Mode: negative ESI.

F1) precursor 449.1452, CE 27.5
449.1446   0.09 precursor; 276.0958   0.05; 275.0925   0.53 C15H15O5-; 257.0820   0.14 C15H13O4-; 231.1022   0.28 C14H15O3-; 231.0675   0.07 C13H11O4-; 229.0861   0.07; 215.0710   0.14 C13H11O3-; 213.0915   0.12 C14H13O2-; 202.0630   0.16 C12H10O3-•; 201.0551   0.11 C12H9O3-; 200.0478   0.04; 192.0589   0.04; 191.0555   1.00 C7H11O6-; 188.0789   0.03; 187.0758   0.44 C12H11O2-; 187.0399   0.05 C11H7O3-; 173.0600   0.10 C11H9O2-; 173.0446   0.15; 172.0521   0.08; 159.0444   0.06 C10H7O2-; 127.0390   0.03; 111.0441   0.04; 93.0334   0.11; 87.0074   0.07; 85.0282   0.14; 71.0124   0.03; 59.0125   0.10
Interpretation: Ion C22H25O10-, likely [M-H]- of C22H26O10; structure open. Likely class: Organooxygen compounds.

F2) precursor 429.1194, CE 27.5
429.1185   0.10 precursor; 351.0878   0.04; 301.0317   0.10; 300.0275   1.00 C15H8O7-•; 299.0201   0.03; 272.0291   0.05; 271.0250   0.45; 255.0297   0.22; 243.0659   0.03; 243.0299   0.09 C13H7O5-; 227.0342   0.02; 191.0552   0.02; 183.0295   0.02; 167.0345   0.02; 165.0188   0.07 C8H5O4-; 151.0024   0.04; 125.0235   0.04; 124.0155   0.03; 65.0020   0.02; 61.9871   0.15; 59.0125   0.10
Interpretation: Ion formula C22H21O9-; adduct and structure open. Likely class: Flavonoids.

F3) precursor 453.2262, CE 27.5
453.2261   0.36 precursor; 246.0452   0.02; 245.0429   1.00 C6H14O8P-; 227.0317   0.03; 226.1891   0.04; 225.1856   0.68 C14H25O2-; 171.0056   0.16 C3H8O6P-; 152.9950   0.62 C3H6O5P-; 145.0285   0.04; 96.9685   0.05; 78.9578   0.47; 59.0125   0.06
Interpretation: LPG 14:1, C20H39O9P, [M-H]-; lysophosphatidylglycerol by its class-specific fragments.

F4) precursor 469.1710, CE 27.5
469.1747   0.05 precursor; 421.1501   0.13 C21H25O9- (loss of CH4O2); 361.1292   0.05 C19H21O7-; 243.0873   0.02; 226.0804   0.02; 225.0766   0.34 C11H13O5-; 210.0527   0.07; 196.0695   0.05; 195.0657   1.00 C10H11O4-; 194.0583   0.02; 181.0468   0.03; 180.0421   0.48 C9H8O4-•; 179.0342   0.15; 166.0228   0.03; 165.0185   0.74; 137.0235   0.11; 135.0447   0.02; 101.0233   0.02; 89.0233   0.02; 71.0126   0.04; 59.0126   0.05
Interpretation: Ion C22H29O11-, likely [M-H]- of C22H30O11; structure open.
Structure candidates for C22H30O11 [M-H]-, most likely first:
  COc1cc(C(O)C(CO)Oc2c(OC)cc(C(O)C(O)CO)cc2OC)cc(OC)c1O (in silico) 0.19
  other 0.81

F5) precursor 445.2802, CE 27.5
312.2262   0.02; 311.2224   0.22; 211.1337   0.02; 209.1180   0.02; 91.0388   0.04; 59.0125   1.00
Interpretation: No annotation.

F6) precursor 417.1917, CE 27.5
417.1949   0.04 precursor; 386.1690   0.10; 385.1656   1.00 C22H25O6- (loss of CH4O); 371.1462   0.05; 370.1418   0.45 C21H22O6-•; 356.1229   0.07; 355.1186   0.62 C20H19O6- (loss of C3H10O); 341.0995   0.05; 340.0949   0.45; 327.1228   0.03; 325.0715   0.17; 310.0483   0.05; 297.0756   0.05; 295.0593   0.02; 294.0531   0.14; 293.0458   0.03; 216.0783   0.04; 201.0551   0.03; 173.0601   0.03; 153.0549   0.04; 139.0389   0.02; 138.0311   0.04; 124.0155   0.02; 123.0077   0.03; 59.0126   0.05
Interpretation: Ion C23H29O7-, likely [M-H]- of C23H30O7; structure open.

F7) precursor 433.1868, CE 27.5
402.1634   0.11; 401.1604   0.96 C22H25O7- (loss of CH4O); 386.1370   0.07; 383.1487   0.03; 371.1512   0.03; 371.1122   0.03; 353.1013   0.03; 209.0806   0.06; 205.0484   0.04; 204.0787   0.21 C12H12O3-•; 194.0574   0.04; 190.0601   0.07; 189.0550   0.72 C11H9O3-; 182.0536   0.05; 181.0499   1.00 C9H9O4-; 179.0344   0.06 C9H7O4-; 167.0341   0.10; 166.0263   0.56; 164.0468   0.05; 161.0599   0.21; 161.0231   0.03; 153.0183   0.03; 152.0107   0.06; 151.0029   0.17; 149.0233   0.07; 139.0028   0.03; 121.0285   0.04; 59.0125   0.04
Interpretation: Ion C23H29O8-, likely [M-H]- of C23H30O8; structure open.

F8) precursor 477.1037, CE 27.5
477.1010   1.00 precursor; 345.2280   0.12; 315.0500   0.10; 314.0431   0.43 C16H10O7-•; 300.0272   0.04; 299.0192   0.10; 286.0475   0.07; 285.0403   0.22 C15H9O6-; 272.0294   0.03; 271.0246   0.42; 270.0167   0.10; 257.0458   0.11 C14H9O5-; 244.0328   0.04; 243.0295   0.37 C13H7O5-; 242.0220   0.09; 227.0332   0.03; 215.0340   0.04; 199.0398   0.04 C12H7O3-; 191.0551   0.04; 161.0236   0.18; 145.0280   0.02; 135.0442   0.05; 133.0285   0.06; 101.0229   0.04; 89.0230   0.04; 85.0280   0.03; 71.0127   0.05; 59.0125   0.16
Interpretation: Level 3: C22H22O12 | [M-H]- | Isorhamnetin-3-O-glucoside or isomer | COc1cc(-c2oc3cc(O)cc(O)c3c(=O)c2OC2OC(CO)C(O)C(O)C2O)ccc1O. Class: Flavonoids.

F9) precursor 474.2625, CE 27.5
474.2627   0.18 precursor; 278.2208   0.11; 277.2172   1.00 C18H29O2-; 214.0485   0.03; 171.0056   0.04; 152.9950   0.04; 140.0109   0.03; 78.9577   0.24
Interpretation: Fragments are those of a lysophosphatidylethanolamine. Mass fits LPE 18:3, C23H42NO7P, as [M-H]-.

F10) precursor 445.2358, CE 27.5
445.2366   0.05 precursor; 278.2206   0.09; 277.2172   1.00 C18H29O2-; 185.0214   0.04 C4H10O6P-; 110.9841   0.05; 78.9578   0.05
Interpretation: Ion C22H38O7P-, likely [M-H]- of C22H39O7P; structure open. Likely class: Glycerophospholipids.
Structure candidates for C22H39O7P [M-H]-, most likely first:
  CCC=CCC=CCC=CCCCCCCCC(=O)OCC(O)COP(=O)(O)OC (in silico) 0.13
  CCC=CCC=CCC=CCCCCCCCC(=O)OC(CO)COP(=O)(O)OC (in silico) 0.04
  other 0.83

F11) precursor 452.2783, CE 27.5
452.2783   0.27 precursor; 256.2362   0.08; 255.2327   1.00 C16H31O2-; 214.0482   0.02; 196.0374   0.10 C5H11NO5P-; 152.9950   0.02; 140.0108   0.05; 78.9578   0.23
Interpretation: [M-H]- of LPE 16:0, C21H44NO7P (rule-based lipid annotation). The spectrum gives chain length, not branching or attachment site.

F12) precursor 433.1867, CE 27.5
433.1883   0.51 precursor; 418.1647   0.13 C22H26O8-•; 402.1648   0.10; 401.1605   0.87 C22H25O7- (loss of CH4O); 386.1370   0.21 C21H22O7-•; 371.1517   0.32; 371.1127   0.14; 356.1279   0.09; 341.1027   0.20; 326.0794   0.10; 311.0561   0.10; 204.0783   0.16; 190.0600   0.10; 189.0550   1.00 C11H9O3-; 187.0399   0.07 C11H7O3-; 181.0499   0.83 C9H9O4-; 175.0392   0.07; 174.0313   0.11; 167.0338   0.07; 166.0263   0.58; 161.0597   0.21; 153.0545   0.07; 152.0107   0.07; 151.0027   0.16; 138.0318   0.07; 137.0235   0.18; 109.0284   0.07; 59.0125   0.09
Interpretation: Ion C23H29O8-, likely [M-H]- of C23H30O8; structure open.

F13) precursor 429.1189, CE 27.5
429.1165   0.18 precursor; 379.0813   0.15; 314.0426   0.24 C16H10O7-•; 301.0322   0.09; 300.0274   1.00 C15H8O7-•; 299.0201   0.20; 288.0655   0.08; 271.0603   0.19; 271.0245   0.56; 255.0297   0.22; 245.0808   0.07; 243.0300   0.10 C13H7O5-; 219.1019   0.06; 191.0553   0.08 C7H11O6-; 189.0548   0.09; 183.0295   0.16 C8H7O5-; 167.0342   0.13 C8H7O4-; 165.0184   0.49; 152.0104   0.06; 151.0028   0.18; 139.0392   0.11; 125.0234   0.18; 124.0155   0.11; 109.0286   0.08; 97.0281   0.08; 65.0021   0.14; 61.9870   0.12; 59.0125   0.26
Interpretation: Ion formula C22H21O9-; adduct and structure open. Likely class: Flavonoids.

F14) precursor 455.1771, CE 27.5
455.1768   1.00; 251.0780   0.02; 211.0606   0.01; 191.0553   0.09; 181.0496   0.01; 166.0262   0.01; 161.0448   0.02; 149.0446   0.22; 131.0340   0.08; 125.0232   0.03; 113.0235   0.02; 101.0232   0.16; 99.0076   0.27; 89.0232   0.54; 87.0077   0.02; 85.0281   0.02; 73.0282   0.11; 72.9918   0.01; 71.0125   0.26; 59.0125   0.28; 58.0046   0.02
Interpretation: No confident match or formula.

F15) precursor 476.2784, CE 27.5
476.2782   0.50 precursor; 280.2364   0.10; 279.2329   1.00 C18H31O2-; 214.0487   0.03; 171.0056   0.16 C3H8O6P-; 152.9950   0.14; 140.0107   0.02; 96.9685   0.07; 78.9578   0.81
Interpretation: Level 3: LPE 18:2 | C23H44NO7P | [M-H]-. The chain is known only by its carbons and double bonds.

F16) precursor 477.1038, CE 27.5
477.1035   1.00 precursor; 316.0539   0.06; 315.1804   0.02; 315.0505   0.79 C16H11O7-; 314.0430   0.92 C16H10O7-•; 300.0247   0.16; 299.0195   0.96; 285.0398   0.02 C15H9O6-; 272.0286   0.07; 271.0246   0.75; 269.0451   0.02 C15H9O5-; 255.0292   0.03; 254.0211   0.03; 243.0299   0.07 C13H7O5-; 227.0337   0.04; 215.0339   0.02; 199.0389   0.03; 193.0135   0.03 C9H5O5-; 165.0184   0.11; 121.0285   0.04; 109.0283   0.02; 59.0125   0.11
Interpretation: Level 2: Rhamnetin 3-galactoside | C22H22O12 | [M-H]- | COc1cc(O)c2c(=O)c(OC3OC(CO)C(O)C(O)C3O)c(-c3ccc(O)c(O)c3)oc2c1 Stereochemistry is not determined. Class: Flavonoids.

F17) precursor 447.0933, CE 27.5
447.0931   1.00 precursor; 387.2009   0.02; 286.0439   0.02; 285.0397   0.22; 284.0325   0.65 C15H8O6-•; 256.0349   0.11; 255.0296   0.86; 229.0502   0.02 C13H9O4-; 228.0383   0.05; 227.0345   0.69 C13H7O4-; 191.0550   0.02; 101.0234   0.03; 59.0125   0.09
Interpretation: Kaempferol-3-O-glucoside, C21H20O11, [M-H]-, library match (level 2). SMILES O=c1c(OC2OC(CO)C(O)C(O)C2O)c(-c2ccc(O)cc2)oc2cc(O)cc(O)c12 No standard was run, so an isomer is possible. (Phenylpropanoids and polyketides > Flavonoids).

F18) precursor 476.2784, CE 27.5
476.2782   0.59 precursor; 280.2351   0.03; 279.2331   0.33 C18H31O2-; 196.0374   0.04 C5H11NO5P-; 171.0056   0.18 C3H8O6P-; 152.9950   0.15; 96.9684   0.09; 78.9578   1.00
Interpretation: Level 3: LPE 18:2 | C23H44NO7P | [M-H]-. The chain is known only by its carbons and double bonds.

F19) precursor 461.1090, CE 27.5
461.1088   0.42 precursor; 329.2333   0.03; 300.0594   0.09; 299.0558   1.00 C16H11O6-; 298.0482   0.64 C16H10O6-•; 285.0358   0.02; 284.0316   0.30; 283.0247   0.97; 256.0353   0.09; 255.0297   0.62; 227.0346   0.18 C13H7O4-; 211.0393   0.03; 183.0440   0.03; 59.0125   0.03
Interpretation: Ion C22H21O11-, likely [M-H]- of C22H22O11; structure open. Likely class: Flavonoids.
Structure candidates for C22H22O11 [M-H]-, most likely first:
  COc1cc(O)c2c(=O)c(OC3OC(CO)C(O)C(O)C3O)c(-c3ccc(O)cc3)oc2c1 0.33
  other 0.67

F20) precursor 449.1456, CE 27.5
449.1445   0.02 precursor; 275.0929   0.15 C15H15O5-; 257.0821   0.10 C15H13O4-; 231.1022   0.12 C14H15O3-; 229.0871   0.02; 215.0707   0.05 C13H11O3-; 213.0916   0.05 C14H13O2-; 202.0627   0.06; 201.0546   0.02; 192.0585   0.04; 191.0555   1.00 C7H11O6-; 187.0758   0.19 C12H11O2-; 173.0448   0.08 C7H9O5-; 172.0521   0.02; 127.0389   0.02; 111.0441   0.02; 93.0335   0.08; 87.0075   0.04; 85.0282   0.10; 59.0125   0.05
Interpretation: Ion C22H25O10-, likely [M-H]- of C22H26O10; structure open. Likely class: Organooxygen compounds.

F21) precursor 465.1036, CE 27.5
343.0676   0.05 C14H15O10-; 341.0515   0.05 C14H13O10-; 303.0510   0.54 C15H11O7-; 299.0560   0.07 C16H11O6-; 285.0407   0.36 C15H9O6-; 275.0561   0.21 C14H11O6-; 217.0500   0.07 C12H9O4-; 199.0394   0.06 C12H7O3-; 191.0554   0.07; 181.0135   0.14 C8H5O5-; 178.9979   0.19; 177.0185   0.14 C9H5O4-; 175.0393   0.12 C10H7O3-; 175.0029   0.05; 153.0183   0.25; 151.0027   0.30; 149.0235   0.14; 137.0235   0.06; 127.0753   0.06; 125.0234   1.00; 123.0442   0.06; 109.0285   0.05; 107.0128   0.07; 89.0233   0.06; 83.0125   0.06; 71.0124   0.05; 59.0125   0.14; 57.0333   0.09
Interpretation: [M-H]-, C21H22O12, O=C1c2c(O)cc(OC3OC(CO)C(O)C(O)C3O)cc2OC(c2ccc(O)c(O)c2)C1O, Taxifolin 7-glucoside [level 2] Stereochemistry is not determined. Class: Phenylpropanoids and polyketides > Flavonoids.

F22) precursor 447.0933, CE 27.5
447.0928   0.96 precursor; 285.0396   0.33; 284.0325   0.95 C15H8O6-•; 256.0356   0.16; 255.0297   1.00; 229.0864   0.03; 229.0508   0.03 C13H9O4-; 228.0372   0.05; 227.0344   0.70 C13H7O4-; 191.0553   0.08; 183.1013   0.02; 151.0033   0.02; 89.0230   0.03; 69.9024   0.03; 59.0125   0.10
Interpretation: Level 2: Kaempferol-3-O-glucoside | C21H20O11 | [M-H]- | O=c1c(OC2OC(CO)C(O)C(O)C2O)c(-c2ccc(O)cc2)oc2cc(O)cc(O)c12 No standard was run, so an isomer is possible. Class: Phenylpropanoids and polyketides / Flavonoids.

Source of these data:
Species named by the depositors: Liriodendron chinense
MS platform: Q Exactive
Dataset: Reference metabolome of Liriodendron chinense, several tissues, redundant spectra removed
